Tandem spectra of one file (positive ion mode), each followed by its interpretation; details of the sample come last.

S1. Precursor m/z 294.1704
- LOW [0-5%]: 96.0807 [C6H10N+] / 98.9843 / 101.0599 [C5H9O2+] / 107.0856 [C8H11+] / 111.0443 [C6H7O2+] / 133.1015 [C10H13+] / 134.0966 [C9H12N+] / 135.1171 [C10H15+] / 161.0962 [C11H13O+] / 166.0865 [C9H12NO2+] / 188.1078 [C12H14NO+] / 192.1022 [C11H14NO2+] / 194.1178 [C11H16NO2+] / 202.0870 / 206.1185 [C12H16NO2+ (loss of C4H8O2)] / 216.0663 / 216.1026 [C13H14NO2+ (loss of C3H10O2)] / 220.1333 [C13H18NO2+ (loss of C3H6O2)] / 230.1542 [C15H20NO+ (loss of CH2O2 + H2O)] / 234.0770 / 234.1117 / 234.1491 [C14H20NO2+ (loss of C2H4O2)] / 248.1294 [C14H18NO3+ (loss of C2H6O)] / 248.1656 [C15H22NO2+ (loss of CH2O2)] / 258.1135 / 262.0730 / 262.1053 / 262.1454 / 276.0875 / 276.1245 / 276.1604 [C16H22NO3+ (loss of H2O)] / 276.1961 / 277.0833 / 277.1184
- MID [5-25%]: 179.1068 [C11H15O2+]
- HIGH [25-100%]: 294.1708 [C16H24NO4+ (precursor)]
Call: Ion formula C16H24NO4+; adduct and structure open. (p = 0.96). Elutes at 167 s.

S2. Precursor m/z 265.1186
- LOW [0-5%]: 81.0339 / 95.0494 / 111.0441 / 124.0760 / 141.0545 / 152.0710 / 153.0664 [C7H9N2O2+] / 154.0738 / 159.0810 / 164.0735 / 174.0915 / 176.1072 / 187.0874 / 188.1071 [C12H14NO+ (loss of CH3NO3)] / 189.1025 / 191.0826 [C10H11N2O2+ (loss of C3H6O2)] / 201.1031 / 203.1186 / 204.1024 / 205.1345 / 215.0812 [C12H11N2O2+ (loss of CH6O2)] / 219.1148 / 220.0976 / 220.1336 / 221.1294 / 229.1346 / 248.0921 [C13H14NO4+ (loss of NH3)] / 248.1281 / 251.1027
- MID [5-25%]: 205.0978 [C11H13N2O2+ (loss of C2H4O2)] / 233.0929 [C12H13N2O3+ (loss of CH4O)] / 233.1283 / 247.1450
- HIGH [25-100%]: 229.0978 [C13H13N2O2+ (loss of 2 H2O)] / 247.1083 [C13H15N2O3+ (loss of H2O)] / 265.1192 [C13H17N2O4+ (precursor)]
Call: Ion formula C13H17N2O4+; adduct and structure open. (p = 1.00). Elutes at 167 s.

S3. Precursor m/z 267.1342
- LOW [0-5%]: 91.0546 [C7H7+] / 119.0496 [C8H7O+] / 124.0759 [C7H10NO+] / 133.0651 / 133.1013 [C10H13+] / 139.0393 [C7H7O3+] / 147.0441 [C9H7O2+] / 148.0757 / 161.0964 [C11H13O+] / 178.1231 [C11H16NO+ (loss of C2H3NO3)] / 189.1030 [C11H13N2O+ (loss of C2H6O3)] / 190.0867 [C11H12NO2+ (loss of C2H7NO2)] / 190.1233 [C12H16NO+ (loss of CH3NO3)] / 193.0982 [C10H13N2O2+ (loss of C3H6O2)] / 203.1207 / 206.1180 [C12H16NO2+ (loss of CH3NO2)] / 207.0778 / 221.1315 / 222.1137 [C12H16NO3+ (loss of CH3NO)] / 235.0749 / 235.1430 / 249.0865 / 249.1641 / 250.1078 [C13H16NO4+ (loss of NH3)] / 250.1447
- MID [5-25%]: 137.0600 [C8H9O2+] / 179.0704 [C10H11O3+ (loss of C3H8N2O)] / 207.1136 [C11H15N2O2+ (loss of C2H4O2)] / 217.0977 [C12H13N2O2+ (loss of CH6O2)] / 222.1490 / 231.1142 / 235.1080 [C12H15N2O3+ (loss of CH4O)]
- HIGH [25-100%]: 136.0759 [C8H10NO+] / 196.0971 [C10H14NO3+ (loss of C3H5NO)] / 249.1242 [C13H17N2O3+ (loss of H2O)] / 267.1351 [C13H19N2O4+ (precursor)]
Call: C13H19N2O4+; most likely C13H18N2O4 as [M+H]+. No structure assigned. (p = 0.94). Elutes at 170 s.

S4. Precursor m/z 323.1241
- LOW [0-5%]: 99.0443 / 111.0443 / 124.0761 / 134.0607 / 188.1071 / 216.1029 / 231.0785 / 231.1131 / 234.1131 / 245.0950 / 245.1290 / 249.0865 / 249.1241 / 259.1066 / 260.0923 / 263.1036 [C13H15N2O4+ (loss of C2H4O2)] / 263.1411 / 273.1239 / 277.1559 / 306.1356
- MID [5-25%]: 174.0555 [C10H8NO2+] / 259.0725 [C13H11N2O4+ (loss of C2H8O2)] / 273.0880 [C14H13N2O4+ (loss of CH6O2)] / 277.1183 [C14H17N2O4+ (loss of CH2O2)] / 287.1036 [C15H15N2O4+ (loss of 2 H2O)] / 291.1338 / 305.1136 [C15H17N2O5+ (loss of H2O)] / 305.1501
- HIGH [25-100%]: 291.0983 [C14H15N2O5+ (loss of CH4O)] / 323.1239 [C15H19N2O6+ (precursor)]
Call: Ion formula probably C15H19N2O6+. (p = 0.53). Elutes at 171 s.

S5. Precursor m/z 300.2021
- LOW [0-5%]: 107.0704 / 195.1229 / 239.1493
- MID [5-25%]: 177.1124
- HIGH [25-100%]: 89.0598 [C4H9O2+ (piece *CCOCCO)] / 133.0861 [C6H13O3+ (piece *CCOCCOCCO)] / 283.1756 [C12H27O7+ (loss of NH3)]
Call: Best structure, with high confidence: Hexaethylene glycol, OCCOCCOCCOCCOCCOCCO (C12H26O7, [M+NH4]+). (p = 0.95). Elutes at 176 s.
Possible structures for C12H26O7 [M+NH4]+ (probability): Hexaethylene glycol, OCCOCCOCCOCCOCCOCCO, p=0.95; none of these, p=0.05

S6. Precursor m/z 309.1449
- LOW [0-5%]: 86.0602 [C4H8NO+] / 116.0708 [C5H10NO2+] / 124.0760 [C7H10NO+] / 124.1125 [C8H14N+] / 130.0501 [C5H8NO3+] / 133.1013 [C10H13+] / 136.0760 [C8H10NO+] / 176.1074 [C11H14NO+] / 204.1023 [C12H14NO2+] / 217.0977 [C12H13N2O2+ (loss of C3H8O3)] / 231.1167 / 232.0979 [C13H14NO3+ (loss of C2H7NO2)] / 235.1105 / 241.0974 [C14H13N2O2+ (loss of CH8O3)] / 246.1121 [C14H16NO3+ (loss of CH5NO2)] / 247.1451 [C14H19N2O2+ (loss of CH2O3)] / 263.1390 [C14H19N2O3+ (loss of CH2O2)] / 264.1238 [C14H18NO4+ (loss of CH3NO)] / 273.1248 / 274.1093 / 277.0838 / 277.1547 / 292.1549
- MID [5-25%]: 162.0765 [C6H12NO4+] / 188.1074 [C12H14NO+] / 220.1341 [C13H18NO2+ (loss of C2H3NO3)] / 237.1603 [C13H21N2O2+ (loss of C2O3)] / 249.1239 [C13H17N2O3+ (loss of C2H4O2)] / 259.1085 [C14H15N2O3+ (loss of CH6O2)] / 277.1190 [C14H17N2O4+ (loss of CH4O)] / 291.0984 / 291.1347 [C15H19N2O4+ (loss of H2O)] / 291.1719 / 292.1194
- HIGH [25-100%]: 120.0810 [C8H10N+] / 309.1459 [C15H21N2O5+ (precursor)]
Call: C15H21N2O5+; most likely C15H20N2O5 as [M+H]+. No structure assigned. (p = 0.95). Elutes at 176 s.

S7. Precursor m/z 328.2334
- LOW [0-5%]: 107.0705 / 184.1337 / 235.1088 / 310.1294 / 310.1669
- MID [5-25%]: 124.0758 / 177.1125 [C8H17O4+] / 195.1231 [C8H19O5+] / 239.1495 [C10H23O6+ (loss of C4H11NO)] / 311.1243
- HIGH [25-100%]: 89.0599 [C4H9O2+] / 133.0862 [C6H13O3+] / 283.1758 [C12H27O7+ (loss of C2H7N)]
Call: C14H34NO7+; most likely C14H30O7 as [M+NH4]+. No structure assigned. (p = 0.94). Elutes at 177 s.

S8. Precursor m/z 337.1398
- LOW [0-5%]: 95.0495 [C6H7O+] / 101.0598 [C5H9O2+] / 119.0859 [C9H11+] / 136.0759 [C8H10NO+] / 156.1387 / 161.0464 / 177.1029 [C10H13N2O+] / 182.1171 [C10H16NO2+] / 188.1076 [C12H14NO+] / 189.1027 [C11H13N2O+] / 202.1442 / 217.1333 [C13H17N2O+] / 224.1207 / 233.1278 [C13H17N2O2+] / 243.1140 [C14H15N2O2+ (loss of C2H6O4)] / 259.1081 [C14H15N2O3+ (loss of C2H6O3)] / 263.1036 [C13H15N2O4+ (loss of C3H6O2)] / 263.1395 [C14H19N2O3+ (loss of C2H2O3)] / 264.1084 / 277.1189 [C14H17N2O4+ (loss of C2H4O2)] / 282.1186 / 287.1038 [C15H15N2O4+ (loss of CH6O2)] / 287.1407 / 291.1343 [C15H19N2O4+ (loss of CH2O2)] / 293.1505 [C15H21N2O4+ (loss of CO2)] / 301.1186 [C16H17N2O4+ (loss of 2 H2O)] / 305.1497 / 319.1657 / 320.1542
- MID [5-25%]: 161.1077 [C10H13N2+] / 247.1447 [C14H19N2O2+ (loss of C2H2O4)] / 261.1238 [C14H17N2O3+ (loss of C2H4O3)] / 275.1395 [C15H19N2O3+ (loss of CH2O3)] / 305.1140 [C15H17N2O5+ (loss of CH4O)] / 319.1289 [C16H19N2O5+ (loss of H2O)]
- HIGH [25-100%]: 337.1400 [C16H21N2O6+ (precursor)]
Call: Ion formula C16H21N2O6+; adduct and structure open. (p = 1.00). Elutes at 178 s.

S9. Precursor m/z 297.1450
- LOW [0-5%]: 87.0442 [C4H7O2+] / 91.0546 / 101.0711 [C4H9N2O+] / 113.0711 / 124.0758 / 131.0706 / 163.0757 / 174.0914 / 192.1019 [C11H14NO2+] / 202.0868 / 220.0964 [C12H14NO3+ (loss of C2H7NO2)] / 223.1097 / 232.9290 / 250.9391 / 251.1387 / 262.1088 / 265.0839 / 265.1559 / 279.0992 / 279.1719 / 280.1157
- MID [5-25%]: 84.0447 [C4H6NO+] / 89.0599 [C4H9O2+] / 103.0391 [C4H7O3+] / 119.0495 [C8H7O+] / 137.0600 [C8H9O2+] / 147.0443 [C9H7O2+] / 219.1144 / 237.1242 [C12H17N2O3+ (loss of C2H4O2)] / 247.1088 [C13H15N2O3+ (loss of CH6O2)] / 265.1194 [C13H17N2O4+ (loss of CH4O)] / 279.1347 [C14H19N2O4+ (loss of H2O)]
- HIGH [25-100%]: 136.0760 [C8H10NO+] / 179.0706 [C10H11O3+] / 196.0972 [C10H14NO3+] / 297.1458 [C14H21N2O5+ (precursor)]
Call: C14H21N2O5+; most likely C14H20N2O5 as [M+H]+. No structure assigned. Class: Carboxylic acids and derivatives. (p = 0.98). Elutes at 179 s.
Possible structures for C14H20N2O5 [M+H]+ (probability): COC(=O)C(Cc1ccc(O)cc1)NC(=O)C(N)C(C)O (in silico), p=0.14; none of these, p=0.86

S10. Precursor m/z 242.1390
- LOW [0-5%]: 81.0702 / 94.0652 / 102.0552 / 109.0651 [C7H9O+] / 119.0859 / 122.0964 [C8H12N+] / 126.0915 / 136.1125 / 154.0860 / 164.0712 / 164.1070 [C10H14NO+ (loss of C2H6O3)] / 168.0657 / 168.1386 / 179.1072 / 182.1538 / 183.1023 / 192.1024 / 196.0977 / 196.1321 / 207.1022 / 210.0793 / 210.1478 / 224.0917 / 225.1125
- MID [5-25%]: 112.1123 [C7H14N+] / 150.0917 [C9H12NO+ (loss of C3H8O3)] / 182.0817 [C9H12NO3+ (loss of C3H8O)] / 182.1178 [C10H16NO2+ (loss of C2H4O2)] / 206.1543 / 210.1123 [C11H16NO3+ (loss of CH4O)] / 224.1263 / 224.1646
- HIGH [25-100%]: 108.0810 [C7H10N+] / 168.1022 [C9H14NO2+ (loss of C3H6O2)] / 242.1395 [C12H20NO4+ (precursor)]
Call: C12H20NO4+; most likely C12H19NO4 as [M+H]+. No structure assigned. (p = 0.83). Elutes at 181 s.

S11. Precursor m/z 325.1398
- LOW [0-5%]: 86.0968 [C5H12N+] / 138.0915 [C8H12NO+] / 162.0919 [C10H12NO+] / 166.0866 [C9H12NO2+] / 170.0815 [C8H12NO3+] / 173.0966 [C12H13O+] / 180.1023 [C10H14NO2+] / 191.0824 [C10H11N2O2+] / 220.0975 [C12H14NO3+] / 233.0919 [C12H13N2O3+ (loss of C3H8O3)] / 233.1278 [C13H17N2O2+ (loss of C2H4O4)] / 251.1403 [C13H19N2O3+ (loss of C2H2O3)] / 262.1074 [C14H16NO4+ (loss of CH5NO2)] / 263.1396 [C14H19N2O3+ (loss of CH2O3)] / 308.1506
- MID [5-25%]: 124.0760 [C7H10NO+] / 136.0759 [C8H10NO+] / 205.1011 / 234.1132 [C13H16NO3+ (loss of C2H5NO3)] / 247.1080 [C13H15N2O3+ (loss of C2H6O3)] / 247.1439 [C14H19N2O2+ (loss of CH2O4)] / 261.1224 / 265.1193 [C13H17N2O4+ (loss of C2H4O2)] / 265.1555 / 275.1038 [C14H15N2O4+ (loss of CH6O2)] / 275.1420 / 279.1339 [C14H19N2O4+ (loss of CH2O2)] / 280.1188 [C14H18NO5+ (loss of CH3NO)] / 289.1182 [C15H17N2O4+ (loss of 2 H2O)] / 293.1509 / 307.1676 / 308.1147
- HIGH [25-100%]: 125.0600 [C7H9O2+] / 293.1143 [C14H17N2O5+ (loss of CH4O)] / 307.1290 [C15H19N2O5+ (loss of H2O)] / 325.1402 [C15H21N2O6+ (precursor)]
Call: C15H21N2O6+; most likely C15H20N2O6 as [M+H]+. No structure assigned. (p = 0.71). Elutes at 181 s.

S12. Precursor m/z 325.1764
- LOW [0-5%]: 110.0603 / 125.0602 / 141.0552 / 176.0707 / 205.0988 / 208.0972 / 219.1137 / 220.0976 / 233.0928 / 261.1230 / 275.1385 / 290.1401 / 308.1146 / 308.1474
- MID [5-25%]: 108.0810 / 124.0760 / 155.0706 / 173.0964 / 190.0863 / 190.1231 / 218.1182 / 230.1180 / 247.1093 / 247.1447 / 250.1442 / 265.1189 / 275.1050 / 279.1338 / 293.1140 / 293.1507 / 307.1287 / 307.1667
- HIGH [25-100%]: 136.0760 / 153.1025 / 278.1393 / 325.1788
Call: Not annotated. Elutes at 184 s.

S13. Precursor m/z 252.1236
- LOW [0-5%]: 91.0545 / 124.0395 / 134.0970 [C9H12N+] / 136.0760 / 146.0600 / 148.0761 / 149.0599 [C9H9O2+] / 150.0914 / 159.0808 / 162.0915 / 164.1079 [C10H14NO+ (loss of C3H4O3)] / 174.1037 / 178.0496 / 178.1217 / 188.0709 [C11H10NO2+ (loss of C2H8O2)] / 192.0667 / 192.1389 / 206.1541 / 234.0775 / 238.1086
- MID [5-25%]: 135.1001 / 160.0760 [C10H10NO+ (loss of C3H8O3)] / 164.0708 [C9H10NO2+ (loss of C4H8O2)] / 174.0909 [C11H12NO+ (loss of C2H6O3)] / 178.0863 [C10H12NO2+ (loss of C3H6O2)] / 192.1027 [C11H14NO2+ (loss of C2H4O2)] / 202.0863 [C12H12NO2+ (loss of CH6O2)] / 206.1179 [C12H16NO2+ (loss of CH2O2)] / 220.0614 / 220.1339 / 234.1483 / 238.0714
- HIGH [25-100%]: 192.0882 / 220.0973 [C12H14NO3+ (loss of CH4O)] / 234.1127 [C13H16NO3+ (loss of H2O)] / 252.1238 [C13H18NO4+ (precursor)]
Call: Ion formula C13H18NO4+; adduct and structure open. (p = 1.00). Elutes at 185 s.

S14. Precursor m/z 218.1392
- LOW [0-5%]: 95.0857 / 109.0650 / 119.0857 / 125.0599 [C7H9O2+ (loss of C3H11NO2)] / 141.0911 [C8H13O2+ (loss of C2H7NO2)] / 147.0807
- MID [5-25%]: 123.0806 [C8H11O+ (loss of C2H9NO3)] / 127.0756 [C7H11O2+ (loss of C3H9NO2)] / 137.0963 [C9H13O+ (loss of CH7NO3)] / 155.1069 [C9H15O2+ (loss of CH5NO2)] / 165.0914 [C10H13O2+ (loss of 2 H2O + NH3)]
- HIGH [25-100%]: 99.0442 [C5H7O2+] / 183.1019 [C10H15O3+ (loss of H2O + NH3)]
Call: C10H20NO4+; most likely C10H16O4 as [M+NH4]+. No structure assigned. (p = 0.99). Elutes at 186 s.
Possible structures for C10H16O4 [M+NH4]+ (probability): 6,9-dioxo-decanoic acid, CC(=O)CCC(=O)CCCCC(=O)O, p=0.18; none of these, p=0.82

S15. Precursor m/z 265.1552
- LOW [0-5%]: 177.1030 / 178.1103 / 205.0998 / 220.1339 [C13H18NO2+ (loss of CH3NO)] / 233.0930 / 233.1282 [C13H17N2O2+ (loss of CH4O)] / 248.1291
- MID [5-25%]: 219.1498 [C13H19N2O+ (loss of CH2O2)] / 247.1085
- HIGH [25-100%]: 247.1447 [C14H19N2O2+ (loss of H2O)] / 265.1556 [C14H21N2O3+ (precursor)]
Call: Ion formula C14H21N2O3+; adduct and structure open. (p = 1.00). Elutes at 188 s.

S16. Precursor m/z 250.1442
- LOW [0-5%]: 81.0700 [C6H9+] / 85.0650 [C5H9O+] / 109.0647 [C7H9O+] / 119.0699 [C5H11O3+] / 120.0804 [C8H10N+] / 124.0759 [C7H10NO+] / 136.0751 [C8H10NO+] / 140.0704 [C7H10NO2+] / 148.0753 [C9H10NO+] / 148.1117 [C10H14N+] / 155.0701 [C8H11O3+ (loss of C6H9N)] / 162.0911 [C10H12NO+ (loss of C4H8O2)] / 172.0752 [C11H10NO+ (loss of C3H10O2)] / 172.1119 [C12H14N+ (loss of C2H6O3)] / 176.0698 / 176.1064 [C11H14NO+ (loss of C3H6O2)] / 186.1273 [C13H16N+ (loss of CH2O2 + H2O)] / 190.0858 [C11H12NO2+ (loss of C3H8O)] / 190.1215 / 200.0694 / 200.1075 [C13H14NO+ (loss of CH6O2)] / 204.1016 [C12H14NO2+ (loss of C2H6O)] / 204.1374 / 206.1165 / 214.1218 / 218.0447 / 218.0825 / 218.1007 / 222.1115 / 232.1697
- MID [5-25%]: 95.0493 [C6H7O+] / 127.0757 [C7H11O2+] / 218.1178 [C13H16NO2+ (loss of CH4O)] / 232.0972 / 232.1341 [C14H18NO2+ (loss of H2O)]
- HIGH [25-100%]: 250.1431 [C14H20NO3+ (precursor)]
Call: Ion formula C14H20NO3+; adduct and structure open. (p = 0.99). Elutes at 188 s.

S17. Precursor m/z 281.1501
- LOW [0-5%]: 95.0494 / 99.0443 / 107.0857 / 115.0755 / 116.0708 [C5H10NO2+] / 119.0859 / 135.0922 / 144.0657 / 147.0806 / 159.0812 / 164.1075 / 175.0756 / 175.1241 / 176.1077 / 178.0866 / 187.0877 / 207.0766 / 218.1180 / 221.0951 / 221.1309 / 224.0563 / 231.0788 / 231.1145 / 235.1455 / 236.1281 / 249.0505 / 263.1068 / 264.1239 [C14H18NO4+ (loss of NH3)]
- MID [5-25%]: 120.0811 [C8H10N+] / 134.0814 [C5H12NO3+] / 189.1031 [C11H13N2O+ (loss of C3H8O3)] / 203.1192 / 249.0878 / 249.1241 [C13H17N2O3+ (loss of CH4O)]
- HIGH [25-100%]: 263.1397 [C14H19N2O3+ (loss of H2O)] / 281.1508 [C14H21N2O4+ (precursor)]
Call: C14H21N2O4+; most likely C14H20N2O4 as [M+H]+. No structure assigned. Class: Carboxylic acids and derivatives. (p = 0.95). Elutes at 189 s.

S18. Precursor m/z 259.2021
- LOW [0-5%]: 83.0857 [C6H11+] / 115.0755 / 129.0548 / 182.1543
- MID [5-25%]: 111.0442 [C6H7O2+] / 117.1388 [C6H17N2+] / 209.1652 [C12H21N2O+ (loss of CH6O2)] / 210.1491 [C12H20NO2+ (loss of CH7NO)] / 227.1758 [C12H23N2O2+ (loss of CH4O)]
- HIGH [25-100%]: 100.1122 [C6H14N+] / 259.2020 [C13H27N2O3+ (precursor)]
Call: C13H27N2O3+; most likely C13H26N2O3 as [M+H]+. No structure assigned. (p = 0.99). Elutes at 190 s.
Possible structures for C13H26N2O3 [M+H]+ (probability): methyl 6-(6-aminohexylamino)-6-oxohexanoate, COC(=O)CCCCC(=O)NCCCCCCN, p=0.45; 7-(6-aminohexylamino)-7-oxoheptanoic acid, NCCCCCCNC(=O)CCCCCC(=O)O, p=0.18; none of these, p=0.37

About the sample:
Source given for the study: environmental samples
Instrument: Q Exactive
Sample metadata: extract: solid phase extraction (PPL), methanol; setting: Station M; material: dissolved organic matter from seawater (PPL extract); method: C18 reverse phase, Q Exactive, positive ESI
Project: Lab ETNP 2017 and 2018
Keywords: DOM, marine metabolomes
